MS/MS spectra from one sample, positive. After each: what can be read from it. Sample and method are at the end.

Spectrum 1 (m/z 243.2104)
57.0703=50 <C4H9+>,59.0495=96,
67.0545=51 <C5H7+>,69.0700=47 <C5H9+>,
79.0545=48 <C6H7+>,81.0699=88 <C6H9+>,
90.9473=20,91.0543=46 <C7H7+>,
93.0697=62 <C7H9+>,95.0854=71 <C7H11+>,
105.0699=67 <C8H9+>,107.0854=66 <C8H11+>,
109.1011=54 <C8H13+>,117.0697=46 <C9H9+>,
119.0856=84 <C9H11+>,121.1011=68 <C9H13+>,
123.0802=42,123.1170=38 <C9H15+>,
131.0854=261 <C10H11+>,133.1012=80 <C10H13+>,
135.1162=43 <C10H15+>,145.1009=198 <C11H13+>,
147.1165=98 <C11H15+>,149.1321=33 <C11H17+>,
157.1011=30 <C12H13+>,159.1166=187 <C12H15+>,
161.1321=114 <C12H17+>,173.1324=286 <C13H17+>,
183.1167=22,187.1480=129 <C14H19+>,
197.0118=173,201.1636=63 <C15H21+>,
215.0223=37,215.1797=64 <C16H23+>,
225.1634=24,243.2106=999 <C18H27+ precursor>
Result: The ion is C18H27+. Estimated probability 1.00. It comes off at 383 s.
Structure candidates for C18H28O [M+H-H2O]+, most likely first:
  CCC=CCC=CCC=CC=CC(O)CC=CCC (in silico): 0.04
  CCC=CCC=CC=CC(O)CC=CCC=CCC (in silico): 0.03
  CCC=CCC=CCC=CCC=CC=CC(O)CC (in silico): 0.03
  something else: 0.90

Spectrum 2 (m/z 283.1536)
57.0703=111 <C4H9+>,67.0545=47 <C5H7+>,
71.0858=95 <C5H11+>,79.0543=40 <C6H7+>,
81.0701=93 <C6H9+>,85.1013=49 <C6H13+>,
93.0698=41 <C7H9+>,95.0854=103 <C7H11+>,
97.0646=41 <C6H9O+>,101.0231=64 <C4H5O3+>,
107.0854=40,111.0439=115 <C6H7O2+>,
111.0805=36,121.1014=60 <C9H13+>,
125.0597=36,129.0543=34,
135.1167=52 <C10H15+>,153.0544=160 <C8H9O3+>,
155.1429=75 <C10H19O+>,163.1117=47 <C11H15O+>,
181.0496=59 <C9H9O4+>,181.1217=63 <C11H17O2+>,
191.1063=99 <C12H15O2+>,209.1170=999 <C12H17O3+>,
237.1119=359 <C13H17O4+>
Result: Ion formula probably C15H23O5+. Estimated probability 0.86. It comes off at 385 s.

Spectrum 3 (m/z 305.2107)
57.0703=105 <C4H9+>,179.1065=50 <C11H15O2+>,
217.1587=75 <C15H21O+>,219.1742=122 <C15H23O+>,
232.1818=65,235.1690=173 <C15H23O2+>,
263.2003=999 <C17H27O2+>,305.2109=438 <C19H29O3+ precursor>
Result: The ion is C19H29O3+. Estimated probability 1.00. It comes off at 386 s.

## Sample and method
Source given for the study: environmental samples
Mass spectrometer: Q Exactive
Study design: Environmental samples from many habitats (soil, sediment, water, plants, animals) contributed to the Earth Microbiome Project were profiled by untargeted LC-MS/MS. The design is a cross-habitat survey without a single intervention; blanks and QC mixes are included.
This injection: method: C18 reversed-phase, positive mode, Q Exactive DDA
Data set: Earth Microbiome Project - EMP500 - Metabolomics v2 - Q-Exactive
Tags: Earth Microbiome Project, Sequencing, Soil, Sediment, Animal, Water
